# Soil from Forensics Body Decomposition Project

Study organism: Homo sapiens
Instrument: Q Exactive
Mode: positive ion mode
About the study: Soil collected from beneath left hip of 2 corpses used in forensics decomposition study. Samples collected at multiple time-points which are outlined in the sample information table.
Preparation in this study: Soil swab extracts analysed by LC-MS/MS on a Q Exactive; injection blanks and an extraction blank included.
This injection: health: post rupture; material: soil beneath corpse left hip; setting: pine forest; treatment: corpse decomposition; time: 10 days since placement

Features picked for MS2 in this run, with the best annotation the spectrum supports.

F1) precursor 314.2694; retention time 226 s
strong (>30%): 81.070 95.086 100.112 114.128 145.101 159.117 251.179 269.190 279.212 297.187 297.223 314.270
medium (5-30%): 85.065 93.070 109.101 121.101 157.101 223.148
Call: Ion formula C18H36NO3+; adduct and structure open. Confidence 0.98.
Peaks: 81.070 C6H9+; 85.065 C5H9O+; 93.070 C7H9+; 95.086 C7H11+; 100.112 C6H14N+; 109.101 C8H13+; 114.128 C7H16N+; 157.101 C12H13+; 314.270 precursor

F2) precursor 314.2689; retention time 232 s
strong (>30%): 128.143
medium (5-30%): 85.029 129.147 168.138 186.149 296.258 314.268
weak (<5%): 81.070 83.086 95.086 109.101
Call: Ion formula C18H36NO3+; adduct and structure open. Confidence 0.99.
Peaks: 81.070 C6H9+; 85.029 C4H5O2+; 95.086 C7H11+; 128.143 C8H18N+; 168.138 C10H18NO+; 186.149 C10H20NO2+; 296.258 C18H34NO2+; 314.268 precursor

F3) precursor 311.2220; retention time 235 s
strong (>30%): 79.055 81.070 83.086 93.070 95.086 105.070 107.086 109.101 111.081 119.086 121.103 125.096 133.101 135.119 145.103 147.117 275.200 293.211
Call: Ion formula C18H31O4+; adduct and structure open. Confidence 1.00.
Peaks: 79.055 C6H7+; 81.070 C6H9+; 83.086 C6H11+; 93.070 C7H9+; 95.086 C7H11+; 105.070 C8H9+; 107.086 C8H11+; 109.101 C8H13+; 111.081 C7H11O+; 119.086 C9H11+; 125.096 C8H13O+; 275.200 C18H27O2+; 293.211 C18H29O3+

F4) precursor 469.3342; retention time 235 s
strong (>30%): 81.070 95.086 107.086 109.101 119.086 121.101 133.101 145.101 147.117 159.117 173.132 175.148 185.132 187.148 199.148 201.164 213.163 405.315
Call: Ion formula C30H45O4+; adduct and structure open. Confidence 1.00.
Peaks: 81.070 C6H9+; 95.086 C7H11+; 107.086 C8H11+; 109.101 C8H13+; 119.086 C9H11+; 173.132 C13H17+; 175.148 C13H19+; 185.132 C14H17+; 187.148 C14H19+; 199.148 C15H19+; 201.164 C15H21+; 213.163 C16H21+; 405.315 C29H41O+

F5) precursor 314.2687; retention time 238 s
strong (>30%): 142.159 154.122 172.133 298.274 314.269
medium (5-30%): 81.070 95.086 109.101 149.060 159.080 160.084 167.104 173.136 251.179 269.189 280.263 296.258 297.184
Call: Ion formula C18H36NO3+; adduct and structure open. Confidence 0.99.
Peaks: 81.070 C6H9+; 95.086 C7H11+; 109.101 C8H13+; 142.159 C9H20N+; 154.122 C9H16NO+; 172.133 C9H18NO2+; 296.258 C18H34NO2+; 314.269 precursor

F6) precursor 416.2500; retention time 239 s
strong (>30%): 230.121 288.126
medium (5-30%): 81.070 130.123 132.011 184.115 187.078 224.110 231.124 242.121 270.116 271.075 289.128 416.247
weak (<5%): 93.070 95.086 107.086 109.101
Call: Unassigned.

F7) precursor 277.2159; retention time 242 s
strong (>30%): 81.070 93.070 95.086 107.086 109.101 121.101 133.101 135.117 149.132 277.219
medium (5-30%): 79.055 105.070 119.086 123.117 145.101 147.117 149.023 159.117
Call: Ion formula C18H29O2+; adduct and structure open. Confidence 1.00.
Peaks: 79.055 C6H7+; 81.070 C6H9+; 93.070 C7H9+; 95.086 C7H11+; 105.070 C8H9+; 107.086 C8H11+; 109.101 C8H13+; 119.086 C9H11+; 123.117 C9H15+; 149.132 C11H17+; 277.219 precursor

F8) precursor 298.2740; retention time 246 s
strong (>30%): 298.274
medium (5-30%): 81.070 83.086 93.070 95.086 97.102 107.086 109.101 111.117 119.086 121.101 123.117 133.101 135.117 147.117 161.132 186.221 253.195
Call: Ion formula C18H36NO2+; adduct and structure open. Likely class: Fatty Acyls. Confidence 1.00.
Ranked candidates for C18H35NO2 [M+H]+: CCCCCCCCCC(=O)CCCCCCCC(N)=O (in silico), p=0.17; 8-(3-octyloxiran-2-yl)octanamide, CCCCCCCCC1OC1CCCCCCCC(N)=O, p=0.04; something else, p=0.79
Peaks: 81.070 C6H9+; 83.086 C6H11+; 93.070 C7H9+; 95.086 C7H11+; 97.102 C7H13+; 107.086 C8H11+; 109.101 C8H13+; 111.117 C8H15+; 119.086 C9H11+; 123.117 C9H15+; 161.132 C12H17+; 186.221 C12H28N+; 298.274 precursor

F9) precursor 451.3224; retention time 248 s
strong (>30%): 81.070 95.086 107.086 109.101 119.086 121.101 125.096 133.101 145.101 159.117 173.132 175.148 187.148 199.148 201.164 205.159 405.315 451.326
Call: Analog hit: Betulonic acid | C=C(C)C1CCC2(C(=O)O)CCC3(C)C(CCC4C5(C)CCC(=O)C(C)(C)C5CCC43C)C12 | [M+H]+ | delta -4.0313 | -H4. So [M+H]+ of C30H42O3. Most simply four fewer hydrogens (two more double bonds or rings), position undetermined. The link is tentative.
Peaks: 81.070 C6H9+; 95.086 C7H11+; 107.086 C8H11+; 109.101 C8H13+; 119.086 C9H11+; 173.132 C13H17+; 175.148 C13H19+; 187.148 C14H19+; 199.148 C15H19+; 201.164 C15H21+; 405.315 C29H41O+; 451.326 precursor

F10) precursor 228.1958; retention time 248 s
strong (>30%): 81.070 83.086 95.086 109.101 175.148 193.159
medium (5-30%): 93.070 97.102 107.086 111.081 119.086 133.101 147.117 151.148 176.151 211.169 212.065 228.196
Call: Ion formula C13H26NO2+; adduct and structure open. Confidence 1.00.
Peaks: 81.070 C6H9+; 83.086 C6H11+; 93.070 C7H9+; 95.086 C7H11+; 97.102 C7H13+; 107.086 C8H11+; 109.101 C8H13+; 111.081 C7H11O+; 119.086 C9H11+; 151.148 C11H19+; 175.148 C13H19+; 193.159 C13H21O+; 211.169 C13H23O2+; 228.196 precursor

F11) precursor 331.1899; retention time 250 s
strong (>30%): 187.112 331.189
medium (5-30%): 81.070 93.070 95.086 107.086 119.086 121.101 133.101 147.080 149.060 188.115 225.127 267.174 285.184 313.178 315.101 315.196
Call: Likely formula C20H26O4 ([M+H]+, ion C20H27O4+). Confidence 0.73.
Peaks: 81.070 C6H9+; 93.070 C7H9+; 95.086 C7H11+; 107.086 C8H11+; 119.086 C9H11+; 147.080 C10H11O+; 149.060 C9H9O2+; 187.112 C13H15O+; 225.127 C16H17O+; 267.174 C19H23O+; 285.184 C19H25O2+; 331.189 precursor

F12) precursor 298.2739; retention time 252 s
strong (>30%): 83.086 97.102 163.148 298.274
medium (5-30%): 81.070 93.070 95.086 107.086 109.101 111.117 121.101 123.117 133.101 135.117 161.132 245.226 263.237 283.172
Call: Ion formula C18H36NO2+; adduct and structure open. Confidence 1.00.
Peaks: 81.070 C6H9+; 83.086 C6H11+; 93.070 C7H9+; 95.086 C7H11+; 97.102 C7H13+; 107.086 C8H11+; 109.101 C8H13+; 111.117 C8H15+; 123.117 C9H15+; 161.132 C12H17+; 163.148 C12H19+; 245.226 C18H29+; 263.237 C18H31O+; 298.274 precursor

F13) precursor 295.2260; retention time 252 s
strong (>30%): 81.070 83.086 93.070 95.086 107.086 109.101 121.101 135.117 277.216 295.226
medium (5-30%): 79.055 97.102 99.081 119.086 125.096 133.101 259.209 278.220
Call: Ion formula C18H31O3+; adduct and structure open. Confidence 1.00.
Peaks: 79.055 C6H7+; 81.070 C6H9+; 83.086 C6H11+; 93.070 C7H9+; 95.086 C7H11+; 97.102 C7H13+; 99.081 C6H11O+; 107.086 C8H11+; 109.101 C8H13+; 119.086 C9H11+; 125.096 C8H13O+; 277.216 C18H29O2+; 295.226 precursor

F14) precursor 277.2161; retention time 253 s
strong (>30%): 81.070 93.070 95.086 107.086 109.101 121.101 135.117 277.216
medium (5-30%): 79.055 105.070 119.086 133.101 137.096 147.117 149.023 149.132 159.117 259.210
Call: Ion formula C18H29O2+; adduct and structure open. Confidence 1.00.
Peaks: 79.055 C6H7+; 81.070 C6H9+; 93.070 C7H9+; 95.086 C7H11+; 105.070 C8H9+; 107.086 C8H11+; 109.101 C8H13+; 119.086 C9H11+; 137.096 C9H13O+; 149.132 C11H17+; 277.216 precursor

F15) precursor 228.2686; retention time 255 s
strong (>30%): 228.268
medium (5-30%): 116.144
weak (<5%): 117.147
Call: Ion formula C15H34N+; adduct and structure open. Likely class: Organonitrogen compounds. Confidence 0.98.
Peaks: 116.144 C7H18N+; 228.268 precursor

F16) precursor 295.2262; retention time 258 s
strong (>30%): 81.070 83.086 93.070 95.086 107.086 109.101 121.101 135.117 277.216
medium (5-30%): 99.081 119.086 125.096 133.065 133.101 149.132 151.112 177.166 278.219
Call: Ion formula C18H31O3+; adduct and structure open. Confidence 1.00.
Peaks: 81.070 C6H9+; 83.086 C6H11+; 93.070 C7H9+; 95.086 C7H11+; 99.081 C6H11O+; 107.086 C8H11+; 109.101 C8H13+; 119.086 C9H11+; 125.096 C8H13O+; 133.065 C9H9O+; 149.132 C11H17+; 151.112 C10H15O+; 277.216 C18H29O2+

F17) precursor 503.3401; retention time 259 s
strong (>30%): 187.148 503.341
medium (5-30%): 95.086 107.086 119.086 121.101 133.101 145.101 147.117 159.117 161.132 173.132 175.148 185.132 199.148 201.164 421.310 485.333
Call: Likely formula C30H46O6 ([M+H]+, ion C30H47O6+). Likely class: Prenol lipids. Confidence 0.92.
Peaks: 95.086 C7H11+; 107.086 C8H11+; 119.086 C9H11+; 161.132 C12H17+; 173.132 C13H17+; 175.148 C13H19+; 185.132 C14H17+; 187.148 C14H19+; 199.148 C15H19+; 201.164 C15H21+; 421.310 C29H41O2+; 503.341 precursor

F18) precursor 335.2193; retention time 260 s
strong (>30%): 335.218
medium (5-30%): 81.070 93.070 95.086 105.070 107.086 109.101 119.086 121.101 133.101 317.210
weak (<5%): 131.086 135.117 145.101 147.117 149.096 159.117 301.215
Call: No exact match. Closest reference: FA 18:2;O3 ([M+H-2H2O]+ 293.2111), shifted by +42.0106 (+C2H2O). That gives C20H31O4+. The link is tentative.
Peaks: 81.070 C6H9+; 93.070 C7H9+; 95.086 C7H11+; 105.070 C8H9+; 107.086 C8H11+; 109.101 C8H13+; 119.086 C9H11+; 131.086 C10H11+; 149.096 C10H13O+; 317.210 C20H29O3+; 335.218 precursor

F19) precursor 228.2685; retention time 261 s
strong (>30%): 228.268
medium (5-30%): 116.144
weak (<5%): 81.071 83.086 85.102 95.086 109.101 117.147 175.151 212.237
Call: Ion formula C15H34N+; adduct and structure open. Confidence 0.98.
Peaks: 116.144 C7H18N+; 212.237 C14H30N+; 228.268 precursor

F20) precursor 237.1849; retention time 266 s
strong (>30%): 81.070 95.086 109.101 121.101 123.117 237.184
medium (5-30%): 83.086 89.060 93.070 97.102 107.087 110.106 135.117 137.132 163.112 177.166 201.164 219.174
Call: Ion formula C15H25O2+; adduct and structure open. Confidence 1.00.
Peaks: 81.070 C6H9+; 83.086 C6H11+; 93.070 C7H9+; 95.086 C7H11+; 97.102 C7H13+; 109.101 C8H13+; 123.117 C9H15+; 137.132 C10H17+; 163.112 C11H15O+; 201.164 C15H21+; 219.174 C15H23O+; 237.184 precursor
